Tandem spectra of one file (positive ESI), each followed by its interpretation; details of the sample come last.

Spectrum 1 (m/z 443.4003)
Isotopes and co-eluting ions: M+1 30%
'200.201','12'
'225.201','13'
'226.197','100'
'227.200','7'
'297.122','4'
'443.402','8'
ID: Unknown. Elutes at 579 s. Collision energy 30.

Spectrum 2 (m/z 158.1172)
'70.066','32' C4H8N+ (C4H8O2 lost)
'72.081','33' C4H10N+ (C4H6O2 lost)
'112.076','100' C6H10NO+ (C2H6O lost)
'112.112','23' C7H14N+ (CH2O2 lost)
'116.071','28' C5H10NO2+ (C3H6 lost)
'117.960','18'
'125.002','52'
'128.951','14'
'135.970','16'
'140.071','14'
'141.018','14'
'146.961','23'
'153.955','13'
'158.116','36' C8H16NO2+ (precursor)
ID: C8H16NO2+; most likely C8H15NO2 as [M+H]+. No structure assigned. Confidence 0.94. Elutes at 582 s. Collision energy 30.

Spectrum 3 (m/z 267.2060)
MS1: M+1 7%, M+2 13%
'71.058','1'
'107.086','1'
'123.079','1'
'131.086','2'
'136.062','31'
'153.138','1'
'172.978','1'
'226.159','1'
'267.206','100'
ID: Not annotated. Elutes at 582 s. Collision energy 30.

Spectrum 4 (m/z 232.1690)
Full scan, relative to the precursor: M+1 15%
'57.071','3'
'88.076','4' C4H10NO+
'171.138','3'
'174.128','100' C12H16N+ (C3H6O lost)
'175.131','5'
'232.169','19' C15H22NO+ (precursor)
ID: The ion is C15H22NO+. Confidence 0.96. Elutes at 587 s. Collision energy 30.

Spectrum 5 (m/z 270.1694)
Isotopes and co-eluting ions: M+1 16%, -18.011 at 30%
'76.040','100' C2H6NO2+
'81.070','8' C6H9+
'93.070','18' C7H9+
'107.086','19' C8H11+
'133.101','19' C10H13+
'135.117','62' C10H15+
'149.132','49' C11H17+
'151.112','14' C10H15O+
'153.127','31' C10H17O+
'159.117','10' C12H15+
'177.127','45' C12H17O+ (C2H7NO3 lost)
'195.137','9' C12H19O2+ (C2H5NO2 lost)
'206.154','10' C13H20NO+ (CH2O2 + H2O lost)
'252.159','15' C14H22NO3+ (H2O lost)
ID: C14H24NO4+; most likely C14H23NO4 as [M+H]+. No structure assigned. Confidence 0.71. Elutes at 588 s. Collision energy 30.
Chance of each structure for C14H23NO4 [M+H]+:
  12% CCCCCC1C(=O)CCC1CC(=O)NCC(=O)O (in silico)
  88% none of these

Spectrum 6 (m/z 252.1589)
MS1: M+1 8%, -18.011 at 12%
'76.040','60' C2H6NO2+
'79.055','16' C6H7+
'81.070','15' C6H9+
'93.070','43' C7H9+
'104.107','22'
'107.086','24' C8H11+
'121.101','15' C9H13+
'133.101','35' C10H13+
'135.117','79' C10H15+
'149.132','100' C11H17+
'177.127','72' C12H17O+ (C2H5NO2 lost)
'206.154','23' C13H20NO+ (CH2O2 lost)
'211.144','25'
'252.159','26' C14H22NO3+ (precursor)
ID: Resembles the [M+H]+ spectrum of *N=CC(=O)O with * = one 8:1 acyl chain (m/z 198.1125); the precursor differs by +C4H6. Likely C14H21NO3, observed as [M+H]+. The formula is firmer than the structure. Elutes at 589 s. Collision energy 30.

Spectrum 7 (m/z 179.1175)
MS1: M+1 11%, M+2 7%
'56.965','11'
'72.045','37' C3H6NO+
'91.055','100' C7H7+ (C3H8N2O lost)
'92.058','5'
'97.992','6'
'101.071','11' C4H9N2O+ (C6H6 lost)
'105.034','6' C7H5O+ (C3H10N2 lost)
'116.002','6'
'137.046','4'
'138.055','4'
'152.070','3'
'155.974','7'
'179.118','43' C10H15N2O+ (precursor)
ID: The ion is C10H15N2O+. Class: Benzene and substituted derivatives. Confidence 1.00. Elutes at 590 s. Collision energy 30.

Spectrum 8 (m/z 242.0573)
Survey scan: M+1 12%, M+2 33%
'154.042','100' C8H9ClN+ (C3H4O3 lost)
'155.045','5'
'196.052','8' C10H11ClNO+ (CH2O2 lost)
'200.047','28' C9H11ClNO2+ (C2H2O lost)
ID: C11H13ClNO3+; most likely C11H12ClNO3 as [M+H]+. No structure assigned. Confidence 0.99. Elutes at 595 s. Collision energy 30.
Chance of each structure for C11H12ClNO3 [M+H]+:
  19% N-acetyl-4-chlorophenylalanine, CC(=O)NC(Cc1ccc(Cl)cc1)C(=O)O
  9% 2-acetamido-3-(3-chlorophenyl)propanoic acid, CC(=O)NC(Cc1cccc(Cl)c1)C(=O)O
  7% 2-acetamido-3-(2-chlorophenyl)propanoic acid, CC(=O)NC(Cc1ccccc1Cl)C(=O)O
  65% none of these

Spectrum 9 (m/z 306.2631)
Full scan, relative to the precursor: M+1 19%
'88.076','4' C4H10NO+
'102.091','3'
'200.201','89' C12H26NO+
'201.204','7'
'244.227','8' C14H30NO2+ (C2H6O2 lost)
'288.253','9' C16H34NO3+ (H2O lost)
'306.263','100' C16H36NO4+ (precursor)
ID: C16H36NO4+; most likely C16H35NO4 as [M+H]+. No structure assigned. Confidence 0.98. Elutes at 596 s. Collision energy 30.

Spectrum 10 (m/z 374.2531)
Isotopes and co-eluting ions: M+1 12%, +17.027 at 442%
'60.081','20' C3H10N+
'85.029','39' C4H5O2+
'93.070','6' C7H9+
'113.096','4' C7H13O+
'135.117','40' C10H15+
'144.101','4'
'149.132','7' C11H17+
'153.127','29' C10H17O+
'171.138','10' C10H19O2+
'195.137','4'
'213.150','5' C12H21O3+
'289.870','4'
'297.170','32' C16H25O5+ (C3H11NO lost)
'374.254','100' C19H36NO6+ (precursor)
ID: Fragments are those of a acylcarnitine. Mass fits CAR 12:1;O2, C19H35NO6, as [M+H]+. Elutes at 596 s. Collision energy 30.

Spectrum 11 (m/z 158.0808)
'55.935','15'
'70.066','31' C4H8N+ (C3H4O3 lost)
'72.081','29' C4H10N+ (C3H2O3 lost)
'112.076','100' C6H10NO+ (CH2O2 lost)
'112.112','22'
'116.071','30' C5H10NO2+ (C2H2O lost)
'117.960','20'
'125.002','47'
'135.970','19'
'140.070','14' C7H10NO2+ (H2O lost)
'141.018','17'
'146.961','23'
'153.956','14'
'158.081','65' C7H12NO3+ (precursor)
ID: The ion is C7H12NO3+. Confidence 1.00. Elutes at 603 s. Collision energy 30.
Chance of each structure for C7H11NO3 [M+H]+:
  10% N-acetylproline, CC(=O)N1CCCC1C(=O)O
  90% none of these

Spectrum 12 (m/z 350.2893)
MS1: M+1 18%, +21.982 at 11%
'70.066','2'
'132.102','2'
'146.118','2'
'200.201','1'
'244.227','69' C14H30NO2+
'245.230','7'
'288.253','31' C16H34NO3+ (C2H6O2 lost)
'289.257','3'
'350.290','100' C18H40NO5+ (precursor)
ID: The ion is C18H40NO5+. Confidence 0.91. Elutes at 604 s. Collision energy 30.

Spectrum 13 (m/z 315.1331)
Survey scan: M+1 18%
'210.091','17' C14H12NO+
'224.107','9' C15H14NO+ (C2H5NO3 lost)
'227.117','100' C14H15N2O+ (C3H4O3 lost)
'228.121','10'
'241.133','7' C15H17N2O+ (C2H2O3 lost)
'252.101','8'
'253.133','17' C16H17N2O+ (CH2O3 lost)
'255.112','67' C15H15N2O2+ (C2H4O2 lost)
'256.115','7'
'269.128','54' C16H17N2O2+ (CH2O2 lost)
'270.109','15'
'272.115','26'
'287.139','31' C16H19N2O3+ (CO lost)
'297.123','16' C17H17N2O3+ (H2O lost)
ID: C17H19N2O4+; most likely C17H18N2O4 as [M+H]+. No structure assigned. Class: Tetrapyrroles and derivatives. Confidence 0.96. Elutes at 607 s. Collision energy 30.
Chance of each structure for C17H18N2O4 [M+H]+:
  18% C=CC1=C(C)C(=O)NC1=Cc1[nH]c(C=O)c(CCC(=O)O)c1C
  9% C=CC1=C(C)C(=Cc2[nH]c(C=O)c(CCC(=O)O)c2C)NC1=O
  73% none of these

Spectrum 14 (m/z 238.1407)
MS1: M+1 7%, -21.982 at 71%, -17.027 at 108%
'89.060','4'
'91.055','8' C7H7+
'95.086','4'
'107.086','5' C8H11+
'131.085','100' C10H11+
'132.089','21'
'135.117','2'
'167.993','7'
'172.977','2'
'179.070','3'
'197.115','2'
'220.134','2'
'222.140','8'
'238.141','43' C11H21NNaO3+ (precursor)
ID: C11H21NNaO3+; most likely C11H21NO3 as [M+Na]+. No structure assigned. Another ion of the same compound would help confirm this. Confidence 0.91. Elutes at 608 s. Collision energy 30.

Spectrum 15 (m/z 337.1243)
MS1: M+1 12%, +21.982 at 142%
'56.050','13' C3H6N+
'61.011','9' C2H5S+
'98.060','16' C5H8NO+
'104.053','100' C4H10NS+
'106.918','2'
'116.071','3'
'146.063','31' C6H12NOS+
'147.047','49' C6H11O2S+
'164.074','73' C6H14NO2S+
ID: C13H25N2O4S2+; most likely C13H24N2O4S2 as [M+H]+. No structure assigned. Confidence 0.99. Elutes at 608 s. Collision energy 30.
Chance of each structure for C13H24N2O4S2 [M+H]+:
  20% COC(=O)C(CCSC)NC(=O)C(CCSC)NC(C)=O (in silico)
  80% none of these

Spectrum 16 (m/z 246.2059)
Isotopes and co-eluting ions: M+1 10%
'57.071','16' C4H9+
'70.066','4' C4H8N+
'73.029','15' C3H5O2+
'83.086','3' C6H11+
'88.076','4' C4H10NO+
'104.107','4' C5H14NO+
'146.961','3'
'171.138','3' C10H19O2+ (C3H9NO lost)
'174.185','15' C10H24NO+ (C3H4O2 lost)
'176.972','5'
'191.070','4'
'194.982','8'
'200.201','32' C12H26NO+ (CH2O2 lost)
'246.206','100' C13H28NO3+ (precursor)
ID: Ion formula probably C13H28NO3+. Confidence 0.88. Elutes at 609 s. Collision energy 30.

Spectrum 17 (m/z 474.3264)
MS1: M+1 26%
'69.071','5'
'73.065','4' C4H9O+
'87.045','4' C4H7O2+
'87.081','28' C5H11O+
'89.060','100' C4H9O2+
'90.064','3'
'107.070','3'
'131.070','3' C6H11O3+
'131.107','27' C7H15O2+
'133.086','41' C6H13O3+
'146.194','2'
'175.134','8' C9H19O3+
'177.112','10' C8H17O4+
'281.029','2'
ID: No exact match. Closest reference: undecaethylene glycol, OCCOCCOCCOCCOCCOCCOCCOCCOCCOCCOCCO ([M+NH4]+ 520.3328), shifted by -46.0055 (-CH2O2). So [M+NH4]+ of C21H44O10. Treat the relationship as a lead only. Elutes at 614 s. Collision energy 30.

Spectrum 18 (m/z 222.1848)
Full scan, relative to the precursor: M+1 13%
'177.127','100' C12H17O+ (C2H7N lost)
'178.131','8'
'222.185','20' C14H24NO+ (precursor)
ID: The ion is C14H24NO+. Confidence 1.00. Elutes at 620 s. Collision energy 30.

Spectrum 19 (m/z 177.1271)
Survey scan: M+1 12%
'88.022','2'
'91.055','2' C7H7+ (C5H10O lost)
'119.086','14' C9H11+ (C3H6O lost)
'133.101','2' C10H13+ (C2H4O lost)
'135.080','8' C9H11O+ (C3H6 lost)
'137.046','3'
'137.096','19' C9H13O+ (C3H4 lost)
'145.028','1'
'147.092','2'
'149.096','3' C10H13O+ (C2H4 lost)
'149.132','8' C11H17+ (CO lost)
'159.116','1' C12H15+ (H2O lost)
'161.096','7' C11H13O+ (CH4 lost)
'177.127','100' C12H17O+ (precursor)
ID: The ion is C12H17O+. Confidence 0.98. Elutes at 621 s. Collision energy 30.

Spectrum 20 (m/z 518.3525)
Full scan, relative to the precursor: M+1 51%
'69.071','4' C5H9+
'73.066','4' C4H9O+
'87.045','4'
'87.081','24' C5H11O+
'89.060','100' C4H9O2+
'91.058','3'
'107.071','7' C4H11O3+
'117.091','4'
'131.107','23' C7H15O2+
'133.086','37' C6H13O3+
'146.982','4'
'167.056','5' C5H11O6+
'299.063','10'
'313.273','3'
ID: C23H52NO11+; most likely C23H48O11 as [M+NH4]+. No structure assigned. Confidence 0.96. Elutes at 622 s. Collision energy 30.
Chance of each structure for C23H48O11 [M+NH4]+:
  22% CCCOCCOCCOCCOCCOCCOCCOCCOCCOCCOCCO
  18% CC(C)OCCOCCOCCOCCOCCOCCOCCOCCOCCOCCO
  60% none of these

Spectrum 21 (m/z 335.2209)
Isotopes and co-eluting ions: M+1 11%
'87.045','26' C4H7O2+
'101.060','73' C5H9O2+
'105.069','23' C8H9+
'111.044','52' C6H7O2+
'119.086','100' C9H11+
'129.054','74' C6H9O3+
'131.085','31' C10H11+
'181.086','86' C10H13O3+
'189.164','91' C14H21+
'205.122','22' C13H17O2+
'253.195','28' C19H25+ (CH6O4 lost)
'299.200','53'
'317.210','31'
'335.222','94' C20H31O4+ (precursor)
ID: The ion is C20H31O4+. Confidence 1.00. Elutes at 629 s. Collision energy 30.

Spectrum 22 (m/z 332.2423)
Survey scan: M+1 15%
'60.081','15' C3H10N+
'69.070','2'
'85.029','100' C4H5O2+
'95.086','3'
'103.039','5' C4H7O3+
'135.117','5' C10H15+
'144.102','2'
'145.049','16' C6H9O4+
'153.127','8' C10H17O+
'255.158','7'
'273.169','2'
'332.243','49' C17H34NO5+ (precursor)
ID: Level 3: CAR 10:0;O | C17H33NO5 | [M+H]+. Elutes at 630 s. Collision energy 30.

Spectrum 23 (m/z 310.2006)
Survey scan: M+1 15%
'60.081','7' C3H10N+
'79.055','4'
'85.029','100' C4H5O2+
'93.071','6' C7H9+
'111.044','2'
'121.101','13' C9H13+
'144.102','3'
'149.096','7' C10H13O+
'162.055','3'
'251.128','6' C14H19O4+ (C3H9N lost)
'310.201','15' C17H28NO4+ (precursor)
ID: CAR 10:3, C17H27NO4, [M+H]+; acylcarnitine by its class-specific fragments. Elutes at 630 s. Collision energy 30.

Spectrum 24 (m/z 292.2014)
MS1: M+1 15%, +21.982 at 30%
'57.071','4' C4H9+
'95.085','1' C7H11+
'96.906','1'
'109.101','1'
'125.071','1' C6H9N2O+
'126.055','2' C6H8NO2+
'208.145','1' C11H18N3O+ (C5H8O lost)
'209.128','20' C11H17N2O2+ (C5H9N lost)
'218.128','7' C12H16N3O+ (C4H10O lost)
'274.190','2'
'275.201','1'
'292.201','100' C16H26N3O2+ (precursor)
ID: C16H26N3O2+; most likely C16H25N3O2 as [M+H]+. No structure assigned. Class: Organonitrogen compounds. Confidence 0.99. Elutes at 630 s. Collision energy 30.

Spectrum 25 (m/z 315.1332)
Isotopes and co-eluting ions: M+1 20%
'134.060','4' C8H8NO+
'152.070','7' C8H10NO2+
'227.117','100' C14H15N2O+ (C3H4O3 lost)
'228.121','8'
'241.134','5' C15H17N2O+ (C2H2O3 lost)
'251.118','3'
'253.133','12' C16H17N2O+ (CH2O3 lost)
'255.112','56' C15H15N2O2+ (C2H4O2 lost)
'256.116','7'
'269.128','51' C16H17N2O2+ (CH2O2 lost)
'270.133','5'
'287.139','43' C16H19N2O3+ (CO lost)
'288.143','5'
'297.123','12' C17H17N2O3+ (H2O lost)
ID: C17H19N2O4+; most likely C17H18N2O4 as [M+H]+. No structure assigned. Class: Tetrapyrroles and derivatives. Confidence 0.81. Elutes at 631 s. Collision energy 30.
Chance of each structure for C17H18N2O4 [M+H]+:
  27% C=CC1=C(C)C(=O)NC1=Cc1[nH]c(C=O)c(CCC(=O)O)c1C
  6% C=CC1=C(C)C(=Cc2[nH]c(C=O)c(CCC(=O)O)c2C)NC1=O
  67% none of these

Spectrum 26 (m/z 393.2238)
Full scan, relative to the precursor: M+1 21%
'57.071','2' C4H9+
'71.086','2' C5H11+
'149.023','9' C8H5O3+
'150.027','5'
'167.034','1'
'357.202','3'
'375.213','37' C20H32NaO5+ (H2O lost)
'376.217','6'
'393.224','100' C20H34NaO6+ (precursor)
ID: C20H34NaO6+; most likely C20H34O6 as [M+Na]+. No structure assigned. Confidence 0.92. Elutes at 638 s. Collision energy 30.
Chance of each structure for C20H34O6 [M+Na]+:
  30% 6-keto-PGF1a, CCCCCC(O)C=CC1C(O)CC(O)C1CC(=O)CCCCC(=O)O
  8% 19R-Hydroxy-PGE1, CC(O)CCCC(O)C=CC1C(O)CC(=O)C1CCCCCCC(=O)O
  7% CC1(O)CC23CC1CCC2C(C)(O)C1CC(O)C(C)(C)C1(O)C(O)C3O
  5% grayanotoxin III, CC1(O)CC23CC(O)C4(O)C(CC(O)C4(C)C)C(C)(O)C2CCC1C3O
  3% 19-hydroxyprostaglandin H1, CC(O)CCCC(O)C=CC1C2CC(OO2)C1CCCCCCC(=O)O
  47% none of these

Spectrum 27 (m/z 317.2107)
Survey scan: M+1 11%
'55.055','19' C4H7+
'60.045','45'
'83.050','25' C5H7O+
'101.060','100' C5H9O2+
'111.044','81' C6H7O2+
'117.070','17' C9H9+
'121.065','71' C8H9O+
'129.055','66' C6H9O3+
'147.065','21'
'169.101','10' C13H13+
'173.132','29' C13H17+
'181.086','50' C10H13O3+
'189.164','33' C14H21+
'215.143','26' C15H19O+
ID: The ion is C20H29O3+. Confidence 1.00. Elutes at 639 s. Collision energy 30.
Chance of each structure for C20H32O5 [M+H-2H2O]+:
  30% PGI2, CCCCCC(O)C=CC1C(O)CC2OC(=CCCCC(=O)O)CC21
  70% none of these

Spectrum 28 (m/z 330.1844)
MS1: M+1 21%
'71.086','3'
'81.070','3'
'85.102','3'
'91.055','100' C7H7+
'95.086','3'
'109.102','2'
'135.080','4' C9H11O+
'162.091','4'
'181.101','27' C14H13+
'196.112','9' C14H14N+
'238.122','52' C16H16NO+ (C7H8 lost)
'239.125','3'
'259.107','4'
'330.184','68' C23H24NO+ (precursor)
ID: Formula only (level 4): ion C23H24NO+; adduct uncertain. Elutes at 639 s. Collision energy 30.

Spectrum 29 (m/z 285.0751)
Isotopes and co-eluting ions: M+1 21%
'57.071','1'
'69.942','1'
'83.086','1'
'102.091','1'
'229.085','1' C14H13O3+ (C2O2 lost)
'244.091','1'
'270.052','3' C15H10O5+•
'285.075','100' C16H13O5+ (precursor)
ID: The ion is C16H13O5+. Confidence 0.97. Elutes at 640 s. Collision energy 30.
Chance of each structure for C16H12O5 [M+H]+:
  35% biochanin A, COc1ccc(-c2coc3cc(O)cc(O)c3c2=O)cc1
  3% Acacetin, COc1ccc(-c2cc(=O)c3c(O)cc(O)cc3o2)cc1
  62% none of these

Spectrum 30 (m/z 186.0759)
'83.086','20' C6H11+
'84.045','34' C4H6NO+
'88.022','92'
'98.060','62' C5H8NO+ (C3H4O3 lost)
'119.976','29'
'126.055','68' C6H8NO2+ (C2H4O2 lost)
'140.070','78' C7H10NO2+ (CH2O2 lost)
'140.106','28'
'140.144','26'
'144.066','100' C6H10NO3+ (C2H2O lost)
'149.071','27'
'167.081','34'
'168.066','24' C8H10NO3+ (H2O lost)
'186.076','60' C8H12NO4+ (precursor)
ID: The ion is C8H12NO4+. Confidence 0.99. Elutes at 646 s. Collision energy 30.

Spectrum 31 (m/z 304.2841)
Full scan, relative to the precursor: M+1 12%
'69.070','5' C5H9+
'71.086','2' C5H11+
'83.086','2' C6H11+
'88.076','4' C4H10NO+
'97.101','2' C7H13+
'106.087','14' C4H12NO2+
'113.060','2' C6H9O2+
'118.086','8' C5H12NO2+
'130.904','2'
'286.274','41' C17H36NO2+ (H2O lost)
'286.303','2'
'287.277','6'
'304.285','100' C17H38NO3+ (precursor)
ID: C17H38NO3+; most likely C17H37NO3 as [M+H]+. No structure assigned. Confidence 0.93. Elutes at 654 s. Collision energy 30.
Chance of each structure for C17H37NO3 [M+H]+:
  14% CCCCCCCCCCCC(O)CN(CCO)CCO (in silico)
  3% CCCCCCCCCC(O)CCCN(CCO)CCO (in silico)
  83% none of these

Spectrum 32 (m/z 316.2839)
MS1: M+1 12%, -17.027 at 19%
'56.050','4' C3H6N+
'60.045','100' C2H6NO+
'74.960','4'
'95.086','8' C7H11+
'102.092','22' C5H12NO+
'123.117','5' C9H15+
'219.990','8'
'238.003','5'
'241.093','10'
'255.113','5'
'256.114','31'
'280.265','25' C18H34NO+ (2 H2O lost)
'298.275','8' C18H36NO2+ (H2O lost)
'316.286','16' C18H38NO3+ (precursor)
ID: The ion is C18H38NO3+. Confidence 1.00. Elutes at 656 s. Collision energy 30.

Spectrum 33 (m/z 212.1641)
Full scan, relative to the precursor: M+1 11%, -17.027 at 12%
'67.055','13' C5H7+
'69.070','25' C5H9+
'81.070','25' C6H9+
'83.086','34' C6H11+
'93.070','20' C7H9+
'95.086','15' C7H11+
'97.065','14' C6H9O+
'107.086','14' C8H11+
'109.101','12' C8H13+
'149.132','62' C11H17+ (CH5NO2 lost)
'166.159','82' C11H20N+ (CH2O2 lost)
'167.143','17' C11H19O+ (CH3NO lost)
'184.169','14' C11H22NO+ (CO lost)
'212.164','100' C12H22NO2+ (precursor)
ID: The ion is C12H22NO2+. Confidence 1.00. Elutes at 657 s. Collision energy 30.

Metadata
Species: Mus musculus
Instrument: Thermo Q Exactive Orbitrap
Method: positive mode
Time: day 21 after surgery
Strain: C57BL/6
Treatment: unilateral ischemia-reperfusion (UIR)
Material: kidney
Dataset: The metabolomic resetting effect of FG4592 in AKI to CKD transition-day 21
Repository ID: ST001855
